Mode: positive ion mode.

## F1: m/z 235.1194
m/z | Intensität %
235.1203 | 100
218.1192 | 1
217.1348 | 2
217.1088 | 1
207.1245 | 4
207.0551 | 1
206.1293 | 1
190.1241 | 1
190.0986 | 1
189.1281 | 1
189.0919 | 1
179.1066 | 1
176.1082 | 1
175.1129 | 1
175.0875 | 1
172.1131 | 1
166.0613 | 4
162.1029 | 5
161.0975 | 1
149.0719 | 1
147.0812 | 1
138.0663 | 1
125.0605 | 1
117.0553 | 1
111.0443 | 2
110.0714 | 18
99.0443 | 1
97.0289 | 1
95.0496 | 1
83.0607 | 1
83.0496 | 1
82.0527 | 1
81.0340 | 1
Ion formula C11H15N4O2+; adduct and structure open. Class: Carboxylic acids and derivatives. Confidence 1.00. Retention time: 0.9 min.
Annotated peaks: 110.0714 C5H8N3+; 111.0443 C6H7O2+; 138.0663 C6H8N3O+ (C5H7NO lost); 162.1029 C9H12N3+ (C2H3NO2 lost); 166.0613 C7H8N3O2+ (C4H7N lost); 175.0875 C10H11N2O+ (CH4N2O lost); 207.1245 C10H15N4O+ (CO lost); 217.1088 C11H13N4O+ (H2O lost); 235.1203 precursor

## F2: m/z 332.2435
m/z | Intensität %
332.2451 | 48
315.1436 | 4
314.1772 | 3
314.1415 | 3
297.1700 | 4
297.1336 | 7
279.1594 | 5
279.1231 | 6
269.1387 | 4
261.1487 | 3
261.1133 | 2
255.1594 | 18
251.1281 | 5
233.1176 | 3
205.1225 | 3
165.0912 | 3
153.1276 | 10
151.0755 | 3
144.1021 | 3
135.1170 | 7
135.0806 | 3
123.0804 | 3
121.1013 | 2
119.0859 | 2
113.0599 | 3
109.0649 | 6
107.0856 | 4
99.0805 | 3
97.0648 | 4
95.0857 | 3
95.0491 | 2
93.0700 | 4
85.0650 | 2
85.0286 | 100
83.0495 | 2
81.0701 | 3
CAR 10:0;O, C17H33NO5, [M+H]+; acylcarnitine by its class-specific fragments. Retention time: 4.9 min.
Annotated peaks: 85.0286 C4H5O2+; 107.0856 C8H11+; 109.0649 C7H9O+; 135.1170 C10H15+; 153.1276 C10H17O+; 255.1594 C14H23O4+ (C3H11NO lost); 332.2451 precursor

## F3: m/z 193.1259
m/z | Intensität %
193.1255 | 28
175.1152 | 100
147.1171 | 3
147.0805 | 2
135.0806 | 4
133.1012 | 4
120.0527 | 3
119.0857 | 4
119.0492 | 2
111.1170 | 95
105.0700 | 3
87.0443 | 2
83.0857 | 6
Likely formula C9H20O2S ([M+H]+, ion C9H21O2S+). Confidence 0.95. Retention time: 5.4 min.
Annotated peaks: 83.0857 C6H11+; 111.1170 C8H15+ (CH6O2S lost); 175.1152 C9H19OS+ (H2O lost); 193.1255 precursor
Candidates for C9H20O2S [M+H]+, with the chance of each: 0.12 CCCCCC(O)CC[S+](C)[O-] (in silico); 0.88 none of these

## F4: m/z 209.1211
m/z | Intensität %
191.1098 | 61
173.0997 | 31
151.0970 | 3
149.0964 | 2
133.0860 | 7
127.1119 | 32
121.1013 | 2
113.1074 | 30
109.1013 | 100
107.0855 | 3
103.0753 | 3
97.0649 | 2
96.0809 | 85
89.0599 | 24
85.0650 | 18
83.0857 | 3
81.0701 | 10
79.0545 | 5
Likely formula C9H20O3S ([M+H]+, ion C9H21O3S+). Confidence 0.91. Retention time: 2.5 min.
Annotated peaks: 79.0545 C6H7+; 81.0701 C6H9+; 85.0650 C5H9O+; 89.0599 C4H9O2+; 109.1013 C8H13+; 127.1119 C8H15O+ (CH6O2S lost); 133.0860 C6H13O3+ (C3H8S lost); 173.0997 C9H17OS+ (2 H2O lost); 191.1098 C9H19O2S+ (H2O lost)

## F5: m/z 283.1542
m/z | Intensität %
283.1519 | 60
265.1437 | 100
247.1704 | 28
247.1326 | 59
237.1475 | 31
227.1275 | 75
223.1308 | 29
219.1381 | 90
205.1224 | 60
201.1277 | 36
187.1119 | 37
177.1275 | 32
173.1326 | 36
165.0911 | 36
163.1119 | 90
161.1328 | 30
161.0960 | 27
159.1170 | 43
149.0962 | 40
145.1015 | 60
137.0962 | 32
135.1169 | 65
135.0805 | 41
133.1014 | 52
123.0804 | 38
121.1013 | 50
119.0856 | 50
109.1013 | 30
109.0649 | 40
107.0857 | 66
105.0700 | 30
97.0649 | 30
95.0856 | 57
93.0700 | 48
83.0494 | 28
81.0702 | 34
Unassigned. Retention time: 6.1 min.

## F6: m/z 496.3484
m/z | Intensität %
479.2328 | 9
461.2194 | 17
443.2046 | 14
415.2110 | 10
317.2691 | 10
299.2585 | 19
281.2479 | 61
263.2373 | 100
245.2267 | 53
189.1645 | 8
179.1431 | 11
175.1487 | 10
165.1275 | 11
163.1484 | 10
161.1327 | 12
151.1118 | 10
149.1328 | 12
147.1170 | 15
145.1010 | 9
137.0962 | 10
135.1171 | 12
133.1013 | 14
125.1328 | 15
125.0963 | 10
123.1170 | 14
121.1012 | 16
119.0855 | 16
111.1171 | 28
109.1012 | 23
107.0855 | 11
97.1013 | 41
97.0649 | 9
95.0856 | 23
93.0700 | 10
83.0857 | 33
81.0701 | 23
Likely formula C24H46O9 ([M+NH4]+, ion C24H50NO9+). Class: Fatty Acyls. Confidence 0.97. Retention time: 7.4 min.
Annotated peaks: 81.0701 C6H9+; 83.0857 C6H11+; 93.0700 C7H9+; 95.0856 C7H11+; 97.0649 C6H9O+; 97.1013 C7H13+; 107.0855 C8H11+; 109.1012 C8H13+; 111.1171 C8H15+; 119.0855 C9H11+; 121.1012 C9H13+; 123.1170 C9H15+; 125.0963 C8H13O+; 125.1328 C9H17+; 133.1013 C10H13+; 135.1171 C10H15+; 137.0962 C9H13O+; 145.1010 C11H13+; 147.1170 C11H15+; 149.1328 C11H17+; 151.1118 C10H15O+; 161.1327 C12H17+; 163.1484 C12H19+; 165.1275 C11H17O+; 175.1487 C13H19+; 179.1431 C12H19O+; 189.1645 C14H21+; 245.2267 C18H29+; 263.2373 C18H31O+; 299.2585 C18H35O3+; 317.2691 C18H37O4+

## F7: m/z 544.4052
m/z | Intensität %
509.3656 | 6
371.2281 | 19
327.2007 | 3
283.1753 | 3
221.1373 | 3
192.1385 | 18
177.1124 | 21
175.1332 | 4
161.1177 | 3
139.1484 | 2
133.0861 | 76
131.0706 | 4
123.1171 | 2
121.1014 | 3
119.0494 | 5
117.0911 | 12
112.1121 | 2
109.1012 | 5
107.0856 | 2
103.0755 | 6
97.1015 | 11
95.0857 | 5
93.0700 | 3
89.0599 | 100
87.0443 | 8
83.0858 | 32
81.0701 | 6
Likely formula C26H54O10 ([M+NH4]+, ion C26H58NO10+). Confidence 0.96. Retention time: 7.9 min.
Annotated peaks: 81.0701 C6H9+; 83.0858 C6H11+; 87.0443 C4H7O2+; 89.0599 C4H9O2+; 95.0857 C7H11+; 97.1015 C7H13+; 103.0755 C5H11O2+; 109.1012 C8H13+; 117.0911 C6H13O2+; 119.0494 C8H7O+; 133.0861 C6H13O3+; 175.1332 C9H19O3+; 177.1124 C8H17O4+; 192.1385 C12H18NO+; 371.2281 C16H35O9+
Candidates for C26H54O10 [M+NH4]+, with the chance of each: 0.34 CCCCCCCCC(O)COCCOCCOCCOCCOCCOCCOCCOCCO; 0.05 OCCCCCCCCCCOCCOCCOCCOCCOCCOCCOCCOCCO (in silico); 0.61 none of these

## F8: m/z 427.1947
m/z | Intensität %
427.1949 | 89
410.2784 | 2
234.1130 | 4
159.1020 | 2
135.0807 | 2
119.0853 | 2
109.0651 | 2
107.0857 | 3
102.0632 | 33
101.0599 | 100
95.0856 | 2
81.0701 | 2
Likely formula C19H32O9 ([M+Na]+, ion C19H32NaO9+). This ion alone may not settle the call. Confidence 0.92. Retention time: 8.1 min.
Annotated peaks: 101.0599 C5H9O2+; 427.1949 precursor

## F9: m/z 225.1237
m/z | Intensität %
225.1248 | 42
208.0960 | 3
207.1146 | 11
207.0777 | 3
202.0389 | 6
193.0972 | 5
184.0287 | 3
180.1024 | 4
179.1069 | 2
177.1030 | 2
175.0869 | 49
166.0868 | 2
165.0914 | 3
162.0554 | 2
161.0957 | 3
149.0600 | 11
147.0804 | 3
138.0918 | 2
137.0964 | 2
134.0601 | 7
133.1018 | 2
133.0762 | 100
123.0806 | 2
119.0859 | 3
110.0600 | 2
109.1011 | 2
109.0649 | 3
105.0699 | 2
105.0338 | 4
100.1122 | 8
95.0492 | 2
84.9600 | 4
Likely formula C11H16N2O3 ([M+H]+, ion C11H17N2O3+). Class: Benzene and substituted derivatives. Confidence 0.86. Retention time: 2.0 min.
Annotated peaks: 100.1122 C6H14N+; 105.0338 C7H5O+; 133.0762 C8H9N2+ (C3H8O3 lost); 134.0601 C8H8NO+ (C3H9NO2 lost); 149.0600 C9H9O2+ (C2H8N2O lost); 175.0869 C10H11N2O+ (CH6O2 lost); 193.0972 C10H13N2O2+ (CH4O lost); 225.1248 precursor

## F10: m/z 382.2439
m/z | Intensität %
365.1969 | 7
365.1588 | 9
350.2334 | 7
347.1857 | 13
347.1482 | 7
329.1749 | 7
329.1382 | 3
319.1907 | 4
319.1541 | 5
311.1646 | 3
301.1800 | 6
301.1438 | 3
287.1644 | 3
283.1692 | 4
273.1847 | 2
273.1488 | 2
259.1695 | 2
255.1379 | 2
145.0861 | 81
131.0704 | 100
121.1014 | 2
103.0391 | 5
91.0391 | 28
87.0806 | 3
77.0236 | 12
Likely formula C17H32O8 ([M+NH4]+, ion C17H36NO8+). Confidence 0.99. Retention time: 7.1 min.
Annotated peaks: 77.0236 C2H5O3+; 91.0391 C3H7O3+; 103.0391 C4H7O3+; 131.0704 C6H11O3+; 145.0861 C7H13O3+

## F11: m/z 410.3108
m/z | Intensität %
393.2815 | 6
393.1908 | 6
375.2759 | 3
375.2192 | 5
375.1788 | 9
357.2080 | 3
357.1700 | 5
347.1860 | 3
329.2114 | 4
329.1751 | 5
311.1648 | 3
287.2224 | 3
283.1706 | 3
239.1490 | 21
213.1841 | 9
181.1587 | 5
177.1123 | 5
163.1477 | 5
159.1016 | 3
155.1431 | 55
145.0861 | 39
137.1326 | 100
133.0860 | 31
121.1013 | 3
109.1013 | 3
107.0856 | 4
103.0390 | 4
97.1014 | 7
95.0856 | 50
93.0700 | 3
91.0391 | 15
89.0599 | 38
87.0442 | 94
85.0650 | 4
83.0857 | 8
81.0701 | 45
Likely formula C20H40O7 ([M+NH4]+, ion C20H44NO7+). Confidence 0.95. Retention time: 7.9 min.
Annotated peaks: 81.0701 C6H9+; 83.0857 C6H11+; 87.0442 C4H7O2+; 89.0599 C4H9O2+; 91.0391 C3H7O3+; 95.0856 C7H11+; 97.1014 C7H13+; 133.0860 C6H13O3+; 137.1326 C10H17+; 145.0861 C7H13O3+; 155.1431 C10H19O+; 163.1477 C12H19+; 177.1123 C8H17O4+; 181.1587 C12H21O+; 239.1490 C10H23O6+

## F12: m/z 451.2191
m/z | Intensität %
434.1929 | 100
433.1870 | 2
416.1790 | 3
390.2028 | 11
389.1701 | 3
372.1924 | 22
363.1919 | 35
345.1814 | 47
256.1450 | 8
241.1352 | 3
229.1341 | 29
Tentative composition C21H31N4O7+. Confidence 0.55. Retention time: 5.2 min.
Annotated peaks: 229.1341 C14H17N2O+; 256.1450 C15H18N3O+; 345.1814 C19H25N2O4+; 363.1919 C19H27N2O5+ (C2H4N2O2 lost); 372.1924 C20H26N3O4+ (CH5NO3 lost); 390.2028 C20H28N3O5+ (CH3NO2 lost); 434.1929 C21H28N3O7+ (NH3 lost)

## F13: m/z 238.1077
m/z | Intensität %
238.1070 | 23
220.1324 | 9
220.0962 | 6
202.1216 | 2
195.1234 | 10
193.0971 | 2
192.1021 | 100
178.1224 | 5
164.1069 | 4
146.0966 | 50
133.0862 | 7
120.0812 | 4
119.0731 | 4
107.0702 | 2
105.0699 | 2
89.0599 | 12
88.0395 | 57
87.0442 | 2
Level 3: C12H15NO4 | [M+H]+ | C(Cc1ccccc1)(NC(C)C(=O)O)C(=O)O or isomer. Retention time: 2.2 min.
Annotated peaks: 105.0699 C8H9+; 120.0812 C8H10N+; 146.0966 C10H12N+ (C2H4O4 lost); 164.1069 C10H14NO+ (C2H2O3 lost); 192.1021 C11H14NO2+ (CH2O2 lost); 238.1070 precursor

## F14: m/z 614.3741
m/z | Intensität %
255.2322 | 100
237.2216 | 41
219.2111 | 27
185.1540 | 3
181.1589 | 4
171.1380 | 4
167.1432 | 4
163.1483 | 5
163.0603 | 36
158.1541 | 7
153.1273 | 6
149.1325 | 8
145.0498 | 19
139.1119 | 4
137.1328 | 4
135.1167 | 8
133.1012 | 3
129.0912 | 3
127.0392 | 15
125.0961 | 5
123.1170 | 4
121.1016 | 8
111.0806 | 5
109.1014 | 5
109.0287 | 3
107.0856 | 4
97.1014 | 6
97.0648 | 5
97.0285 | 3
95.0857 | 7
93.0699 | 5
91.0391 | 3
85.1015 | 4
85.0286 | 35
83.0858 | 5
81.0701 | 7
Likely formula C28H52O13 ([M+NH4]+, ion C28H56NO13+). Confidence 0.95. Retention time: 8.2 min.
Annotated peaks: 81.0701 C6H9+; 83.0858 C6H11+; 85.0286 C4H5O2+; 93.0699 C7H9+; 95.0857 C7H11+; 97.0648 C6H9O+; 97.1014 C7H13+; 107.0856 C8H11+; 109.1014 C8H13+; 111.0806 C7H11O+; 121.1016 C9H13+; 123.1170 C9H15+; 125.0961 C8H13O+; 127.0392 C6H7O3+; 135.1167 C10H15+; 145.0498 C6H9O4+; 149.1325 C11H17+; 153.1273 C10H17O+; 158.1541 C9H20NO+; 163.0603 C6H11O5+; 163.1483 C12H19+; 167.1432 C11H19O+; 171.1380 C10H19O2+; 219.2111 C16H27+; 237.2216 C16H29O+; 255.2322 C16H31O2+

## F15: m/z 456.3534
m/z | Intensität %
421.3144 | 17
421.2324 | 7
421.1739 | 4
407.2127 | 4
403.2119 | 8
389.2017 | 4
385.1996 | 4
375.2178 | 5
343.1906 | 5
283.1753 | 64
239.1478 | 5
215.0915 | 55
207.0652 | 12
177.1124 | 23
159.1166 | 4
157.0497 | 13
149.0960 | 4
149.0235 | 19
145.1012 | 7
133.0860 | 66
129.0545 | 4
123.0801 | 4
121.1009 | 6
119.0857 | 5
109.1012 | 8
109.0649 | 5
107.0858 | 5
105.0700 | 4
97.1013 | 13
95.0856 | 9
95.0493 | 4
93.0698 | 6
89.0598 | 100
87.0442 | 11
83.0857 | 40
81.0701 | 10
Likely formula C22H46O8 ([M+NH4]+, ion C22H50NO8+). Confidence 0.93. Retention time: 7.8 min.
Annotated peaks: 81.0701 C6H9+; 83.0857 C6H11+; 87.0442 C4H7O2+; 89.0598 C4H9O2+; 93.0698 C7H9+; 95.0856 C7H11+; 97.1013 C7H13+; 105.0700 C8H9+; 107.0858 C8H11+; 109.0649 C7H9O+; 109.1012 C8H13+; 119.0857 C9H11+; 121.1009 C9H13+; 129.0545 C6H9O3+; 133.0860 C6H13O3+; 145.1012 C11H13+; 149.0960 C10H13O+; 157.0497 C7H9O4+; 159.1166 C12H15+; 177.1124 C8H17O4+; 215.0915 C10H15O5+; 283.1753 C12H27O7+
Candidates for C22H46O8 [M+NH4]+, with the chance of each: 0.13 CCCCCCCCC(O)COCCOCCOCCOCCOCCOCCO; 0.04 OCCCCCCCCCCOCCOCCOCCOCCOCCOCCO (in silico); 0.83 none of these

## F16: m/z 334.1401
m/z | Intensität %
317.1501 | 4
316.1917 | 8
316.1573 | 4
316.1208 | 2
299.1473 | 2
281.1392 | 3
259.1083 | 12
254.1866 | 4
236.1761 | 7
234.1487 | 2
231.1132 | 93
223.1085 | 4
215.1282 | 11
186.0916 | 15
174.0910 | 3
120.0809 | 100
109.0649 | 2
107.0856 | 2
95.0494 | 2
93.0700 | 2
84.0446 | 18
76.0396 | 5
Ion formula C16H20N3O5+; adduct and structure open. Confidence 0.99. Retention time: 3.9 min.
Annotated peaks: 76.0396 C2H6NO2+; 84.0446 C4H6NO+; 120.0809 C8H10N+; 186.0916 C12H12NO+; 223.1085 C11H15N2O3+; 231.1132 C13H15N2O2+; 259.1083 C14H15N2O3+ (C2H5NO2 lost)

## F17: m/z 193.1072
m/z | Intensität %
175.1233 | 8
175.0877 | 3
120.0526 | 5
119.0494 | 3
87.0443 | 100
Likely formula C8H16O5 ([M+H]+, ion C8H17O5+). Confidence 0.98. Retention time: 2.8 min.
Annotated peaks: 87.0443 C4H7O2+
Candidates for C8H16O5 [M+H]+, with the chance of each: 0.31 2-[2-(2-hydroxyethoxy)ethoxy]ethyl acetate, CC(=O)OCCOCCOCCO; 0.69 none of these

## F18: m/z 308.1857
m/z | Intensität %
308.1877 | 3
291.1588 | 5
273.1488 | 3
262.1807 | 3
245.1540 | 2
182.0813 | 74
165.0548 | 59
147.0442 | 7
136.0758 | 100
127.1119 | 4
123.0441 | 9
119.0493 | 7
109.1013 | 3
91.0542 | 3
Neutral formula C17H25NO4 ([M+H]+); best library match Tyr-C8:0, SMILES CCCCCCCC(=O)NC(Cc1ccc(O)cc1)C(=O)O. Compound class: Organic acids and derivatives > Carboxylic acids and derivatives. Retention time: 8.0 min.
Annotated peaks: 91.0542 C7H7+ benzyl/tropylium; 109.1013 C8H13+; 119.0493 C8H7O+; 123.0441 C7H7O2+; 127.1119 C8H15O+ from *C(=O)CCCCCCC; 136.0758 C8H10NO+ tyrosine immonium; 147.0442 C9H7O2+; 165.0548 C9H9O3+ from *C(Cc1ccc(O)cc1)C(=O)O; 182.0813 C9H12NO3+ from *NC(Cc1ccc(O)cc1)C(=O)O; 262.1807 C16H24NO2+ (CH2O2 lost); 308.1877 precursor

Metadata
Source given for the study: environmental samples
Instrument: Q Exactive
Study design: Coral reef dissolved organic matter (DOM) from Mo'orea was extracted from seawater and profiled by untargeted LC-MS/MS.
Material: seawater DOM (PPL extract)
Method: Q Exactive LC-MS/MS, PPL extract
Setting: coral reef, Mo'orea
Dataset: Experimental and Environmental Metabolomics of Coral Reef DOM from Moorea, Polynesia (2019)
